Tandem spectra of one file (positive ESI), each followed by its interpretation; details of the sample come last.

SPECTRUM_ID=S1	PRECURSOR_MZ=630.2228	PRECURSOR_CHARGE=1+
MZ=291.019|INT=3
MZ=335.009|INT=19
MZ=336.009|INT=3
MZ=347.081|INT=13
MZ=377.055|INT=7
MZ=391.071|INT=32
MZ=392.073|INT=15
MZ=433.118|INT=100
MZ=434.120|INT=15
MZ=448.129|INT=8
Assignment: Not annotated. Retention 4.7 min.

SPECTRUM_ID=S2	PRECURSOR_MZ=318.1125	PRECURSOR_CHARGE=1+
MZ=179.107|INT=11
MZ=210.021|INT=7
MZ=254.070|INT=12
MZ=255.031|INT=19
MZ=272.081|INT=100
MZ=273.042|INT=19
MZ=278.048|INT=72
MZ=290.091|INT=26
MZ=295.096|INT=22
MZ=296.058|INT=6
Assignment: Unknown. Retention 4.7 min.

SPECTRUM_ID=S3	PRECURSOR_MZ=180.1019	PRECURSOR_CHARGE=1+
MZ=96.044|INT=21 = C5H6NO+ (loss of C5H8O)
MZ=120.044|INT=20 = C7H6NO+ (loss of C3H8O)
MZ=124.039|INT=54 = C6H6NO2+ (loss of C4H8)
MZ=135.081|INT=22 = C9H11O+ (loss of CH3NO)
MZ=138.091|INT=57 = C8H12NO+ (loss of C2H2O)
MZ=152.107|INT=24 = C9H14NO+ (loss of CO)
MZ=153.091|INT=21 = C9H13O2+ (loss of HCN)
MZ=157.057|INT=23
MZ=163.075|INT=41 = C10H11O2+ (loss of NH3)
MZ=180.102|INT=100 = C10H14NO2+ (precursor)
Assignment: Tentative composition C10H14NO2+. Retention 4.7 min.

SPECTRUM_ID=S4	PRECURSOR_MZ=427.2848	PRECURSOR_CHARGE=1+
MZ=85.065|INT=50 = C5H9O+
MZ=113.060|INT=31 = C6H9O2+
MZ=143.086|INT=19 = C11H11+
MZ=209.132|INT=16 = C16H17+
MZ=249.164|INT=34 = C19H21+
MZ=267.174|INT=100 = C19H23O+
MZ=297.221|INT=17 = C21H29O+
MZ=391.263|INT=20 = C27H35O2+ (loss of 2 H2O)
MZ=409.274|INT=32 = C27H37O3+ (loss of H2O)
MZ=427.281|INT=35 = C27H39O4+ (precursor)
Assignment: Composition C27H39O4+; not identified further. Likely class: Steroids and steroid derivatives. Retention 4.7 min.

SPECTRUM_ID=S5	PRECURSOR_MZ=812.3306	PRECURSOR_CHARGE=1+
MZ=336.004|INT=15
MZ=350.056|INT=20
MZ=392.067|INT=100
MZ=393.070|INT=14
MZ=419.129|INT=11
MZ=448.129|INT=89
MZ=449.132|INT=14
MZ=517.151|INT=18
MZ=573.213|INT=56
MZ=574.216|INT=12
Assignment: Not annotated. Retention 4.7 min.

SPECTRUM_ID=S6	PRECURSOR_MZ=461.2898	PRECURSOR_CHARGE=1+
MZ=85.065|INT=35 = C5H9O+
MZ=109.065|INT=23 = C7H9O+
MZ=113.060|INT=32 = C6H9O2+
MZ=265.159|INT=29
MZ=283.169|INT=28 = C19H23O2+
MZ=407.258|INT=58 = C27H35O3+ (loss of 3 H2O)
MZ=425.269|INT=100 = C27H37O4+ (loss of 2 H2O)
MZ=426.272|INT=18
MZ=443.279|INT=75 = C27H39O5+ (loss of H2O)
MZ=461.290|INT=89 = C27H41O6+ (precursor)
Assignment: Composition C27H41O6+; not identified further. Retention 4.7 min.

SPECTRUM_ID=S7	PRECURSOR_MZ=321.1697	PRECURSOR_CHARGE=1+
MZ=121.101|INT=23 = C9H13+
MZ=123.044|INT=37 = C7H7O2+
MZ=163.112|INT=68 = C11H15O+
MZ=181.122|INT=40 = C11H17O2+
MZ=231.065|INT=36
MZ=257.154|INT=27 = C17H21O2+ (loss of CH2O2 + H2O)
MZ=267.138|INT=42 = C18H19O2+ (loss of 3 H2O)
MZ=285.148|INT=57 = C18H21O3+ (loss of 2 H2O)
MZ=303.159|INT=71 = C18H23O4+ (loss of H2O)
MZ=321.170|INT=100 = C18H25O5+ (precursor)
Assignment: Likely formula C18H24O5 ([M+H]+, ion C18H25O5+). Retention 4.7 min.
Candidates for C18H24O5 [M+H]+, with the chance of each: CC12CCC3C(CCC4(O)C(O)C(=O)C=CC34O)C1CCC2=O (0.04) | Tricycloalternarene L, CC(CCC(=O)O)C1=CCC2(C)OC3=C(CC12)C(=O)CCC3O (0.03) | Tricycloalternarene a, CC(CCC(=O)O)C1=CCC2(C)OC3=C(CC12)C(=O)C(O)CC3 (0.03) | other (0.90)

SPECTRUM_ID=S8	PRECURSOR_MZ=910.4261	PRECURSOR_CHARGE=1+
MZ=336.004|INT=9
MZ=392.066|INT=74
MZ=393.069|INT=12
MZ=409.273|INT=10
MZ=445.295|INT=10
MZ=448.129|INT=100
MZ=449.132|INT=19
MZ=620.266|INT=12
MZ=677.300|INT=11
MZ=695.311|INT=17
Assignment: Not annotated. Retention 4.7 min.

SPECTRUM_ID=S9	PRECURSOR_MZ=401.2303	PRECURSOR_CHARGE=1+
MZ=152.034|INT=1
MZ=177.052|INT=6 = C8H10NaO3+
MZ=188.055|INT=2
MZ=193.047|INT=1
MZ=247.167|INT=76 = C14H24NaO2+
MZ=248.170|INT=8
MZ=401.230|INT=100 = C22H34NaO5+ (precursor)
Assignment: Likely formula C22H34O5 ([M+Na]+, ion C22H34NaO5+). Likely class: Prenol lipids. Retention 4.7 min.
Candidates for C22H34O5 [M+Na]+, with the chance of each: Tricycloalternarene 7b, COC1CCC2=C(CC3C(C(C)CCC(O)C(C)(C)O)=CCC3(C)O2)C1=O (0.09) | Tricycloalternarene 7a, COC1CCC(=O)C2=C1OC1(C)CC=C(C(C)CCC(O)C(C)(C)O)C1C2 (0.07) | other (0.84)

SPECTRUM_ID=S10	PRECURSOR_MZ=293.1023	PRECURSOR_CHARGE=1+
MZ=151.112|INT=7
MZ=201.091|INT=6 = C13H13O2+ (loss of C2H4O4)
MZ=229.086|INT=22 = C14H13O3+ (loss of CH2O2 + H2O)
MZ=239.070|INT=7 = C15H11O3+ (loss of 3 H2O)
MZ=257.081|INT=100 = C15H13O4+ (loss of 2 H2O)
MZ=258.084|INT=8
MZ=270.042|INT=7
MZ=275.091|INT=36 = C15H15O5+ (loss of H2O)
MZ=275.202|INT=7
MZ=288.053|INT=8
Assignment: Formula C15H16O6, ion [M+H]+. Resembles Altenuene (COc1cc(O)c2c(c1)C1=CC(O)C(O)CC1(C)OC2=O) but not peak for peak; possibly an isomer. Compound class: Organoheterocyclic compounds / Benzopyrans. Retention 4.8 min.

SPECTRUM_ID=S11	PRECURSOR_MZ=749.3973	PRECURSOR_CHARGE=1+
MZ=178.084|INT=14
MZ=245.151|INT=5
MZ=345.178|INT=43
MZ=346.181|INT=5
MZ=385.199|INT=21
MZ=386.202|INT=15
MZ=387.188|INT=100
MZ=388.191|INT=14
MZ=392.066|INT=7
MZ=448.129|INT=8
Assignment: Unknown. Retention 4.8 min.

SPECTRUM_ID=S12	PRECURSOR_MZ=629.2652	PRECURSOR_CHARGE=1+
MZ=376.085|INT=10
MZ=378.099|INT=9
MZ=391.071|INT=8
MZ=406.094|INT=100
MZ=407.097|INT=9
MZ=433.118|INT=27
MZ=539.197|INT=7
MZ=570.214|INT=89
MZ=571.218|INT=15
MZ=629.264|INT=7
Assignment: Not annotated. Retention 4.8 min.

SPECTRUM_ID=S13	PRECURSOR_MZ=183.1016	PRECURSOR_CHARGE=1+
MZ=55.018|INT=1
MZ=123.044|INT=18 = C7H7O2+ (loss of C3H8O)
MZ=125.060|INT=2
MZ=139.075|INT=2
MZ=141.055|INT=100 = C7H9O3+ (loss of C3H6)
MZ=142.058|INT=5
MZ=165.091|INT=18 = C10H13O2+ (loss of H2O)
MZ=166.096|INT=1
MZ=167.070|INT=1
MZ=183.102|INT=43 = C10H15O3+ (precursor)
Assignment: Likely formula C10H14O3 ([M+H]+, ion C10H15O3+). Retention 4.8 min.
Candidates for C10H14O3 [M+H]+, with the chance of each: CC1CCC2=C(CC(O)CC2=O)O1 (in silico) (0.06) | CC1CCC2=C(O1)C(O)CCC2=O (in silico) (0.06) | CC(C)C1CC2=C(OCCO2)C1=O (0.03) | Phomopone A, CC1CCC2=C(CCC(O)C2=O)O1 (0.03) | CC1CC(O)C2=C(CCCC2=O)O1 (in silico) (0.03) | other (0.79)

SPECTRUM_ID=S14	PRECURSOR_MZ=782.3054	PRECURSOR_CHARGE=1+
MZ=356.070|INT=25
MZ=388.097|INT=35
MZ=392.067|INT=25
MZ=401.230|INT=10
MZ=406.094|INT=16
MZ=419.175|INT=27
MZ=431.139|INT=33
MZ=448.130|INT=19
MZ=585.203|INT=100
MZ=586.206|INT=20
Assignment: Unassigned. Retention 4.8 min.

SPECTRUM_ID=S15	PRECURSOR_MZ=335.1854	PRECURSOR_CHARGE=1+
MZ=95.049|INT=60 = C6H7O+
MZ=123.044|INT=90 = C7H7O2+
MZ=155.070|INT=44 = C8H11O3+
MZ=163.112|INT=100 = C11H15O+
MZ=181.122|INT=62 = C11H17O2+
MZ=257.154|INT=51 = C17H21O2+ (loss of C2H6O3)
MZ=267.138|INT=67 = C18H19O2+ (loss of CH8O3)
MZ=285.149|INT=67 = C18H21O3+ (loss of CH6O2)
MZ=317.175|INT=58 = C19H25O4+ (loss of H2O)
MZ=335.185|INT=98 = C19H27O5+ (precursor)
Assignment: Composition C19H27O5+; not identified further. Retention 4.8 min.

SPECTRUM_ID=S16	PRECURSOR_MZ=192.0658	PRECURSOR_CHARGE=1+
MZ=108.044|INT=1
MZ=133.101|INT=1
MZ=150.055|INT=2
MZ=150.091|INT=1
MZ=174.055|INT=73 = C10H8NO2+ (loss of H2O)
MZ=175.059|INT=4
MZ=192.065|INT=100 = C10H10NO3+ (precursor)
Assignment: Composition C10H10NO3+; not identified further. Retention 4.8 min.

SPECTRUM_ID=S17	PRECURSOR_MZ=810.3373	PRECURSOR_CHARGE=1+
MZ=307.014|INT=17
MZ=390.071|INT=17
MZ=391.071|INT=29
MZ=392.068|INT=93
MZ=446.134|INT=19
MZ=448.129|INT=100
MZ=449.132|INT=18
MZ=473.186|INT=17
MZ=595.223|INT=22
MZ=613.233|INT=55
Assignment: Not annotated. Retention 4.9 min.

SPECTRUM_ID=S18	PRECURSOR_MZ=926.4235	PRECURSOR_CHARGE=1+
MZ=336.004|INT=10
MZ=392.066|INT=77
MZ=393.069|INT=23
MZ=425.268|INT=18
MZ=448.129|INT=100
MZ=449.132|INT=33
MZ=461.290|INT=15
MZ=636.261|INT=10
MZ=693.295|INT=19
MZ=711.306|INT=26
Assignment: Unknown. Retention 4.9 min.

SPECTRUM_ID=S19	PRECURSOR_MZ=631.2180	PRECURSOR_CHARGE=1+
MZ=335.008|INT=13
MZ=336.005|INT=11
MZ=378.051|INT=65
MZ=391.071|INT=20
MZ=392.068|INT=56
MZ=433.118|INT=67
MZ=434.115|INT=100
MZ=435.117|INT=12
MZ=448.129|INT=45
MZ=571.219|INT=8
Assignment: No annotation. Retention 4.9 min.

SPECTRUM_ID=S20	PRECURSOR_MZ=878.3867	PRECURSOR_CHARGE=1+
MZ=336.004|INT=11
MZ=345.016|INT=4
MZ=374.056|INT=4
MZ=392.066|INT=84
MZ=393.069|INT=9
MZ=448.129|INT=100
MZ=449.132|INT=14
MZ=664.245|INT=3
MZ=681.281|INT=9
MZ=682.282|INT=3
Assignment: No annotation. Retention 4.9 min.

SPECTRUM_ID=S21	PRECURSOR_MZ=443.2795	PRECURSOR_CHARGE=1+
MZ=85.065|INT=43 = C5H9O+
MZ=113.060|INT=43 = C6H9O2+
MZ=283.169|INT=79 = C19H23O2+
MZ=311.201|INT=18 = C21H27O2+
MZ=313.217|INT=15 = C21H29O2+
MZ=367.227|INT=45 = C24H31O3+ (loss of C3H8O2)
MZ=407.258|INT=67 = C27H35O3+ (loss of 2 H2O)
MZ=425.268|INT=100 = C27H37O4+ (loss of H2O)
MZ=426.272|INT=17
MZ=443.278|INT=54 = C27H39O5+ (precursor)
Assignment: Composition C27H39O5+; not identified further. Retention 4.9 min.

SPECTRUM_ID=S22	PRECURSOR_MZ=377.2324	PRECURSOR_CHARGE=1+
MZ=109.101|INT=94 = C8H13+
MZ=123.044|INT=60 = C7H7O2+
MZ=145.101|INT=80 = C11H13+
MZ=187.148|INT=67 = C14H19+
MZ=327.195|INT=67 = C21H27O3+ (loss of CH6O2)
MZ=336.003|INT=84
MZ=336.157|INT=51
MZ=341.211|INT=100 = C22H29O3+ (loss of 2 H2O)
MZ=359.221|INT=75 = C22H31O4+ (loss of H2O)
MZ=377.230|INT=77 = C22H33O5+ (precursor)
Assignment: Composition C22H33O5+; not identified further. Retention 4.9 min.

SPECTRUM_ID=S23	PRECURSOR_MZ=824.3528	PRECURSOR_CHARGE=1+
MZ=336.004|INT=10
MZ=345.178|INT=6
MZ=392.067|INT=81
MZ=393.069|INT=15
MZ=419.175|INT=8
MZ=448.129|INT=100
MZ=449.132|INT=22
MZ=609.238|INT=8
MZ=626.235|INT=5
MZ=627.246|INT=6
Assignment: No confident match or formula. Retention 4.9 min.

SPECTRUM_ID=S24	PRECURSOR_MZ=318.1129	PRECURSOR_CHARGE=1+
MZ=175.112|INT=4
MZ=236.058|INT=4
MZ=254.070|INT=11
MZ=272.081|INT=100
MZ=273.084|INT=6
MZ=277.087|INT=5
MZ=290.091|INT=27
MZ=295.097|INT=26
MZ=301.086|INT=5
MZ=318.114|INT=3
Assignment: Not annotated. Retention 5.0 min.

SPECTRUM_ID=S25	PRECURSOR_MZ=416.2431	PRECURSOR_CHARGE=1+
MZ=84.044|INT=39 = C4H6NO+
MZ=152.034|INT=65 = C7H6NO3+
MZ=173.133|INT=40 = C13H17+
MZ=188.055|INT=100 = C7H10NO5+
MZ=210.113|INT=57 = C11H16NO3+
MZ=229.195|INT=50 = C17H25+
MZ=370.238|INT=48 = C23H32NO3+ (loss of CH2O2)
MZ=380.222|INT=34 = C24H30NO3+ (loss of 2 H2O)
MZ=398.232|INT=66 = C24H32NO4+ (loss of H2O)
MZ=416.243|INT=46 = C24H34NO5+ (precursor)
Assignment: Composition C24H34NO5+; not identified further. Retention 5.0 min.

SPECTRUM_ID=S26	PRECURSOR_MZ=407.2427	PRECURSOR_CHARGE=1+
MZ=109.101|INT=42 = C8H13+
MZ=119.086|INT=28 = C9H11+
MZ=123.044|INT=100 = C7H7O2+
MZ=187.148|INT=35 = C14H19+
MZ=189.164|INT=35 = C14H21+
MZ=283.206|INT=37 = C20H27O+
MZ=311.200|INT=62 = C21H27O2+ (loss of C2H8O4)
MZ=329.211|INT=39 = C21H29O3+ (loss of C2H6O3)
MZ=371.222|INT=50 = C23H31O4+ (loss of 2 H2O)
MZ=389.233|INT=34 = C23H33O5+ (loss of H2O)
Assignment: Likely formula C23H34O6 ([M+H]+, ion C23H35O6+). Likely class: Prenol lipids. Retention 5.0 min.

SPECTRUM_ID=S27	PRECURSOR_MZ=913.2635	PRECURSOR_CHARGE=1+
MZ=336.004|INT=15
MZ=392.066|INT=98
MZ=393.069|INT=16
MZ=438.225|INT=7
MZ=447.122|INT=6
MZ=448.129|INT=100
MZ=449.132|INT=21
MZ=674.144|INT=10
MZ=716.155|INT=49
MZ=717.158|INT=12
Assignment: Not annotated. Retention 5.0 min.

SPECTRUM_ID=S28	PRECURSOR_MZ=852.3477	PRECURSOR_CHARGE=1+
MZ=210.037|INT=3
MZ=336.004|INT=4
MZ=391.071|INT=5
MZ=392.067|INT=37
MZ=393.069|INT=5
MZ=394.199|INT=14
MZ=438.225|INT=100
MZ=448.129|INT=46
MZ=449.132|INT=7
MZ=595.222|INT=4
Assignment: No annotation. Retention 5.0 min.

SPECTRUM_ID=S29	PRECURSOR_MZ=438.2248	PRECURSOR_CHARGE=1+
MZ=210.037|INT=4 = C7H9NNaO5+
MZ=269.188|INT=1
MZ=394.199|INT=22 = C22H29NNaO4+ (loss of C2H4O)
MZ=395.202|INT=4
MZ=438.225|INT=100 = C24H33NNaO5+ (precursor)
Assignment: Likely formula C24H33NO5 ([M+Na]+, ion C24H33NNaO5+). Retention 5.0 min.

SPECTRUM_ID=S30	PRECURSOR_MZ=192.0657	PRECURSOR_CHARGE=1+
MZ=150.055|INT=2
MZ=150.091|INT=1
MZ=174.055|INT=73 = C10H8NO2+ (loss of H2O)
MZ=175.059|INT=5
MZ=192.065|INT=100 = C10H10NO3+ (precursor)
Assignment: Composition C10H10NO3+; not identified further. Retention 5.0 min.

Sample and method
Organism or sample type: Alternaria
MS platform: Q Exactive
Time: 3 weeks
Material: fungal culture extract
Extract: ethyl acetate
Method: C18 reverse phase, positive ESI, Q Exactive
Title: Chemical and Genetic Fungal Diversity
